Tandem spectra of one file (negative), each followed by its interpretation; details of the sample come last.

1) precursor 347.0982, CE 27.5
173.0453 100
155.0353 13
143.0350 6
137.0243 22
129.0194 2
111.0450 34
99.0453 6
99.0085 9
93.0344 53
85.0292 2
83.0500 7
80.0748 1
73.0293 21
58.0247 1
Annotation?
The ion is C14H19O10-. Likely class: Organooxygen compounds.
Annotated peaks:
- m/z 173.0453 C7H9O5- (C7H10O5 lost)
- m/z 155.0353 C7H7O4- (C7H12O6 lost)
- m/z 143.0350 C6H7O4-
- m/z 137.0243 C7H5O3-
- m/z 111.0450 C6H7O2-
- m/z 99.0453 C5H7O2-
- m/z 99.0085 C4H3O3-
- m/z 93.0344 C6H5O-
- m/z 83.0500 C5H7O-
- m/z 73.0293 C3H5O2-

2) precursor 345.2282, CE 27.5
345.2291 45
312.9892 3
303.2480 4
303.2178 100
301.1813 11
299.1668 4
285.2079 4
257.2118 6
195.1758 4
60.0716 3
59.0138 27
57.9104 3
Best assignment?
Ion C18H33O6-, likely [M-H]- of C18H34O6; structure open.
Annotated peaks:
- m/z 345.2291 precursor
- m/z 303.2178 C16H31O5- (C2H2O lost)
- m/z 257.2118 C15H29O3- (C3H4O3 lost)
- m/z 195.1758 C13H23O- (C5H10O5 lost)
- m/z 59.0138 C2H3O2-

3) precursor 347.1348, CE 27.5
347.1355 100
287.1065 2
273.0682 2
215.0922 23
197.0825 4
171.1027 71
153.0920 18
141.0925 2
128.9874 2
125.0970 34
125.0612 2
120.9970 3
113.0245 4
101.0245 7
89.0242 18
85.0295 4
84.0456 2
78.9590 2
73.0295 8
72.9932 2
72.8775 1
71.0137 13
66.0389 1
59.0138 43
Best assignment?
The ion is C15H23O9-.
Annotated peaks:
- m/z 347.1355 precursor
- m/z 215.0922 C10H15O5- (C5H8O4 lost)
- m/z 197.0825 C10H13O4- (C5H10O5 lost)
- m/z 171.1027 C9H15O3- (C6H8O6 lost)
- m/z 153.0920 C9H13O2- (C6H10O7 lost)
- m/z 125.0970 C8H13O-
- m/z 113.0245 C5H5O3-
- m/z 101.0245 C4H5O3-
- m/z 89.0242 C3H5O3-
- m/z 85.0295 C4H5O2-
- m/z 73.0295 C3H5O2-
- m/z 71.0137 C3H3O2-
- m/z 59.0138 C2H3O2-

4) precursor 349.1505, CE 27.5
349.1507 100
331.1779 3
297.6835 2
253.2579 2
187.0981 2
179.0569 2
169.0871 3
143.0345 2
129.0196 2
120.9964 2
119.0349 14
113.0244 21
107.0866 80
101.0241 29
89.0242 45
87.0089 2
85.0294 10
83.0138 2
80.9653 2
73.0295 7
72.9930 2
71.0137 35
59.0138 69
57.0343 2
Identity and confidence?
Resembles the [M-H]- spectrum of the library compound (CC1=C(COC2OC(CO)C(O)C(O)C2O)C(C(CO)C(=O)O)CC1, m/z 361.1504); the precursor differs by -C. Ion C15H25O9-, neutral C15H26O9. The link is tentative. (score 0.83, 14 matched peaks).
Annotated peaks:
- m/z 349.1507 precursor
- m/z 187.0981 C9H15O4- (C6H10O5 lost)
- m/z 179.0569 C6H11O6- (C9H14O3 lost)
- m/z 169.0871 C9H13O3- (C6H12O6 lost)
- m/z 143.0345 C6H7O4-
- m/z 119.0349 C4H7O4-
- m/z 113.0244 C5H5O3-
- m/z 107.0866 C8H11-
- m/z 101.0241 C4H5O3-
- m/z 89.0242 C3H5O3-
- m/z 87.0089 C3H3O3-
- m/z 85.0294 C4H5O2-
- m/z 83.0138 C4H3O2-
- m/z 73.0295 C3H5O2-
- m/z 71.0137 C3H3O2-
- m/z 59.0138 C2H3O2-

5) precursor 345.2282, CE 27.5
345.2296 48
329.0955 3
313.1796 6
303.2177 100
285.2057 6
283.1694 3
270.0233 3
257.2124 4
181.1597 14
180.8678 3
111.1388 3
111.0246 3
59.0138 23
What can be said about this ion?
Ion C18H33O6-, likely [M-H]- of C18H34O6; structure open.
Annotated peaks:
- m/z 345.2296 precursor
- m/z 303.2177 C16H31O5- (C2H2O lost)
- m/z 257.2124 C15H29O3- (C3H4O3 lost)
- m/z 181.1597 C12H21O- (C6H12O5 lost)
- m/z 59.0138 C2H3O2-

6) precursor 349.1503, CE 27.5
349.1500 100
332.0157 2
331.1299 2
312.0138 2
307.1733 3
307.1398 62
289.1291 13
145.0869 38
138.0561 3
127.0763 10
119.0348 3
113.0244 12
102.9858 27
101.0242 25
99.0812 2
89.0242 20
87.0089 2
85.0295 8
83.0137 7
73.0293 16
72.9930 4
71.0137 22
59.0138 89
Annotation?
The ion is C15H25O9-. Likely class: Fatty Acyls.
Annotated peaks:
- m/z 349.1500 precursor
- m/z 307.1398 C13H23O8- (C2H2O lost)
- m/z 289.1291 C13H21O7- (C2H4O2 lost)
- m/z 145.0869 C7H13O3-
- m/z 127.0763 C7H11O2-
- m/z 113.0244 C5H5O3-
- m/z 101.0242 C4H5O3-
- m/z 89.0242 C3H5O3-
- m/z 85.0295 C4H5O2-
- m/z 83.0137 C4H3O2-
- m/z 73.0293 C3H5O2-
- m/z 72.9930 C2HO3-
- m/z 71.0137 C3H3O2-
- m/z 59.0138 C2H3O2-

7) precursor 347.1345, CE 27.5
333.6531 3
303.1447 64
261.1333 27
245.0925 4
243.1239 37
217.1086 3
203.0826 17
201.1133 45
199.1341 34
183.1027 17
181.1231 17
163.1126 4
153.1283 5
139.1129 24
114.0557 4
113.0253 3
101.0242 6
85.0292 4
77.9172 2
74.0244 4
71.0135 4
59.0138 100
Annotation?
The ion is C15H23O9-.
Annotated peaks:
- m/z 303.1447 C14H23O7- (CO2 lost)
- m/z 243.1239 C12H19O5- (C3H4O4 lost)
- m/z 201.1133 C10H17O4- (C5H6O5 lost)
- m/z 199.1341 C11H19O3- (C4H4O6 lost)
- m/z 183.1027 C10H15O3- (C5H8O6 lost)
- m/z 181.1231 C11H17O2- (C4H6O7 lost)
- m/z 163.1126 C11H15O- (C4H8O8 lost)
- m/z 153.1283 C10H17O- (C5H6O8 lost)
- m/z 139.1129 C9H15O-
- m/z 101.0242 C4H5O3-
- m/z 85.0292 C4H5O2-
- m/z 71.0135 C3H3O2-
- m/z 59.0138 C2H3O2-

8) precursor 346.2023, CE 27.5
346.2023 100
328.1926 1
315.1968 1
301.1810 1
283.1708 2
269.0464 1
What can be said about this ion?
Ion C20H28NO4-, likely [M-H]- of C20H29NO4; structure open.
Possible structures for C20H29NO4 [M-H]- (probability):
- CC12CCC(=O)C([N+](=O)[O-])=C1CCC1C2CCC2(C)C1CCC2(C)O (0.11)
- CC1CC2=C([N+](=O)[O-])C(=O)CCC2(C)C2CCC3(C)C(O)CCC3C12 (0.10)
- something else (0.79)
Annotated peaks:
- m/z 346.2023 precursor
- m/z 328.1926 C20H26NO3- (H2O lost)
- m/z 301.1810 C19H25O3- (CH3NO lost)
- m/z 283.1708 C19H23O2- (CH5NO2 lost)

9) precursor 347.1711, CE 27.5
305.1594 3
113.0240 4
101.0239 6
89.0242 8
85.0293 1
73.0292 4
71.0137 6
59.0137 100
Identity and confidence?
The ion is C16H27O8-.
Annotated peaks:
- m/z 101.0239 C4H5O3-
- m/z 89.0242 C3H5O3-
- m/z 73.0292 C3H5O2-
- m/z 71.0137 C3H3O2-
- m/z 59.0137 C2H3O2-

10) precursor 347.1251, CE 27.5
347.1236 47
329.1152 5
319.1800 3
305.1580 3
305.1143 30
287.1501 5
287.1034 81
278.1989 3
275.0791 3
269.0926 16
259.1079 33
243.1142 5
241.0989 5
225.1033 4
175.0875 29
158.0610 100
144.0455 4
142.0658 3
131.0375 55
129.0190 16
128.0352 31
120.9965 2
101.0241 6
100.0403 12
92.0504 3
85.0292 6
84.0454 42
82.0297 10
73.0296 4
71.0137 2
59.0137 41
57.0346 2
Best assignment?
The ion is C17H19N2O6-.
Annotated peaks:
- m/z 347.1236 precursor
- m/z 329.1152 C17H17N2O5- (H2O lost)
- m/z 305.1143 C15H17N2O5- (C2H2O lost)
- m/z 287.1034 C15H15N2O4- (C2H4O2 lost)
- m/z 243.1142 C14H15N2O2- (C3H4O4 lost)
- m/z 241.0989 C14H13N2O2- (C3H6O4 lost)
- m/z 175.0875 C10H11N2O- (C7H8O5 lost)
- m/z 158.0610 C10H8NO- (C7H11NO5 lost)
- m/z 131.0375 C8H5NO-•
- m/z 129.0190 C5H5O4-
- m/z 128.0352 C5H6NO3-
- m/z 101.0241 C4H5O3-
- m/z 100.0403 C4H6NO2-
- m/z 85.0292 C4H5O2-
- m/z 84.0454 C4H6NO-
- m/z 82.0297 C4H4NO-
- m/z 73.0296 C3H5O2-
- m/z 59.0137 C2H3O2-

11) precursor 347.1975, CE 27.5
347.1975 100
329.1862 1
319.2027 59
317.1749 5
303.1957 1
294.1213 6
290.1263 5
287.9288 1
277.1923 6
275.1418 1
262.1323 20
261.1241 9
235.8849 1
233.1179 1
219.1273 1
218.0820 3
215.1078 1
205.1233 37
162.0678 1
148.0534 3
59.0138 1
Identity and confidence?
Ion C19H27N2O4-, likely [M-H]- of C19H28N2O4; structure open.
Annotated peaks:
- m/z 347.1975 precursor
- m/z 319.2027 C18H27N2O3- (CO lost)
- m/z 277.1923 C16H25N2O2- (C3H2O2 lost)
- m/z 262.1323 C14H18N2O3-•
- m/z 261.1241 C14H17N2O3- (C5H10O lost)
- m/z 218.0820 C12H12NO3- (C7H15NO lost)
- m/z 205.1233 C13H17O2- (C6H10N2O2 lost)

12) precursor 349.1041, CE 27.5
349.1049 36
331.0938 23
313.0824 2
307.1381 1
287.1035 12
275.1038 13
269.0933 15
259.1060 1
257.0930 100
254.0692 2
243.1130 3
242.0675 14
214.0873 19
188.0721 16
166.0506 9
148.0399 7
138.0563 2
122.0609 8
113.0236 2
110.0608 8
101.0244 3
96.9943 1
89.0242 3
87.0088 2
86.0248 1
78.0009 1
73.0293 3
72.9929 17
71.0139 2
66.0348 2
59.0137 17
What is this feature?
Ion C16H17N2O7-, likely [M-H]- of C16H18N2O7; structure open.
Annotated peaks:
- m/z 349.1049 precursor
- m/z 331.0938 C16H15N2O6- (H2O lost)
- m/z 287.1035 C15H15N2O4- (CH2O3 lost)
- m/z 275.1038 C14H15N2O4- (C2H2O3 lost)
- m/z 269.0933 C15H13N2O3- (CH4O4 lost)
- m/z 257.0930 C14H13N2O3- (C2H4O4 lost)
- m/z 242.0675 C10H12NO6- (C6H5NO lost)
- m/z 214.0873 C13H12NO2- (C3H5NO5 lost)
- m/z 188.0721 C11H10NO2- (C5H7NO5 lost)
- m/z 166.0506 C8H8NO3- (C8H9NO4 lost)
- m/z 148.0399 C8H6NO2-
- m/z 122.0609 C7H8NO-
- m/z 110.0608 C6H8NO-
- m/z 72.9929 C2HO3-
- m/z 59.0137 C2H3O2-

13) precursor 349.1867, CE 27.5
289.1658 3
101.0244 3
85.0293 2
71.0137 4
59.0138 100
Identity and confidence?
The ion is C16H29O8-.
Annotated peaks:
- m/z 59.0138 C2H3O2-

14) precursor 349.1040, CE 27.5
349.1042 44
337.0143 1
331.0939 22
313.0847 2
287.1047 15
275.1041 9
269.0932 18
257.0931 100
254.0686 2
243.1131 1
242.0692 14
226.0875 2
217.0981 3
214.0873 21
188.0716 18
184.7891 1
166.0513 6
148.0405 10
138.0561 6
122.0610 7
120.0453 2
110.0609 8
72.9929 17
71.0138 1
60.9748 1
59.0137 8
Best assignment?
Ion C16H17N2O7-, likely [M-H]- of C16H18N2O7; structure open.
Annotated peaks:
- m/z 349.1042 precursor
- m/z 331.0939 C16H15N2O6- (H2O lost)
- m/z 287.1047 C15H15N2O4- (CH2O3 lost)
- m/z 275.1041 C14H15N2O4- (C2H2O3 lost)
- m/z 269.0932 C15H13N2O3- (CH4O4 lost)
- m/z 257.0931 C14H13N2O3- (C2H4O4 lost)
- m/z 242.0692 C13H10N2O3-•
- m/z 214.0873 C13H12NO2- (C3H5NO5 lost)
- m/z 188.0716 C11H10NO2- (C5H7NO5 lost)
- m/z 166.0513 C8H8NO3- (C8H9NO4 lost)
- m/z 148.0405 C8H6NO2-
- m/z 138.0561 C7H8NO2-
- m/z 122.0610 C7H8NO-
- m/z 110.0609 C6H8NO-
- m/z 72.9929 C2HO3-
- m/z 59.0137 C2H3O2-

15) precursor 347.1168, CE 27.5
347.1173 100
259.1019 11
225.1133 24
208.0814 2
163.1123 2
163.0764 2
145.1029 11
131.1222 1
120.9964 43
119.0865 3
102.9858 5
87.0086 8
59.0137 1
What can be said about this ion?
The ion is C15H23O7S-.
Annotated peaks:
- m/z 347.1173 precursor
- m/z 259.1019 C12H19O4S- (C3H4O3 lost)
- m/z 225.1133 C12H17O4- (C3H6O3S lost)
- m/z 163.1123 C11H15O- (C4H8O6S lost)
- m/z 163.0764 C10H11O2- (C5H12O5S lost)
- m/z 145.1029 C11H13-
- m/z 120.9964 C3H5O3S-
- m/z 119.0865 C9H11-
- m/z 102.9858 C3H3O2S-
- m/z 87.0086 C3H3O3-

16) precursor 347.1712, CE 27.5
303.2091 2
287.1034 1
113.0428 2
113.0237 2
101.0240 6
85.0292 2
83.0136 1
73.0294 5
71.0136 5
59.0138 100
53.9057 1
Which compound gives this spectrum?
The ion is C16H27O8-.
Annotated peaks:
- m/z 101.0240 C4H5O3-
- m/z 73.0294 C3H5O2-
- m/z 71.0136 C3H3O2-
- m/z 59.0138 C2H3O2-

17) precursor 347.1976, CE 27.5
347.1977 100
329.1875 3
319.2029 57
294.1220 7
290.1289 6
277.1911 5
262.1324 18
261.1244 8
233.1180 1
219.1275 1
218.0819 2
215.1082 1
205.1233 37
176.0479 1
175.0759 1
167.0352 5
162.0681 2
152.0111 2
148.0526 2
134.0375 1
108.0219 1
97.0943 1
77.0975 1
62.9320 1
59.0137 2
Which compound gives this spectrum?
Ion C19H27N2O4-, likely [M-H]- of C19H28N2O4; structure open.
Annotated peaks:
- m/z 347.1977 precursor
- m/z 329.1875 C19H25N2O3- (H2O lost)
- m/z 319.2029 C18H27N2O3- (CO lost)
- m/z 262.1324 C14H18N2O3-•
- m/z 261.1244 C14H17N2O3- (C5H10O lost)
- m/z 218.0819 C12H12NO3- (C7H15NO lost)
- m/z 205.1233 C13H17O2- (C6H10N2O2 lost)
- m/z 167.0352 C8H7O4- (C11H20N2 lost)

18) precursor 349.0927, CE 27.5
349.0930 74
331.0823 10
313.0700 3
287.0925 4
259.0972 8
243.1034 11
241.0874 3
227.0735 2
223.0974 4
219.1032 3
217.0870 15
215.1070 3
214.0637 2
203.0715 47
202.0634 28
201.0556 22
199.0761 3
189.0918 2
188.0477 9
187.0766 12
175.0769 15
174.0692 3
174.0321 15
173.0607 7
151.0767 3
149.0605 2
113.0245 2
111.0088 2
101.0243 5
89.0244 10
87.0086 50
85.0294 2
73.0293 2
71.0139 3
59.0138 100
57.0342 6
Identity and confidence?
Ion C17H17O8-, likely [M-H]- of C17H18O8; structure open.
Annotated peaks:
- m/z 349.0930 precursor
- m/z 331.0823 C17H15O7- (H2O lost)
- m/z 259.0972 C15H15O4- (C2H2O4 lost)
- m/z 243.1034 C15H15O3- (C2H2O5 lost)
- m/z 217.0870 C13H13O3- (C4H4O5 lost)
- m/z 203.0715 C12H11O3- (C5H6O5 lost)
- m/z 202.0634 C12H10O3-•
- m/z 201.0556 C12H9O3- (C5H8O5 lost)
- m/z 187.0766 C12H11O2- (C5H6O6 lost)
- m/z 175.0769 C11H11O2- (C6H6O6 lost)
- m/z 174.0321 C10H6O3-•
- m/z 173.0607 C11H9O2- (C6H8O6 lost)
- m/z 101.0243 C4H5O3-
- m/z 89.0244 C3H5O3-
- m/z 87.0086 C3H3O3-
- m/z 59.0138 C2H3O2-
- m/z 57.0342 C3H5O-

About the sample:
Study organism: Selaginella moellendorffii
Mass spectrometer: Q Exactive
Title: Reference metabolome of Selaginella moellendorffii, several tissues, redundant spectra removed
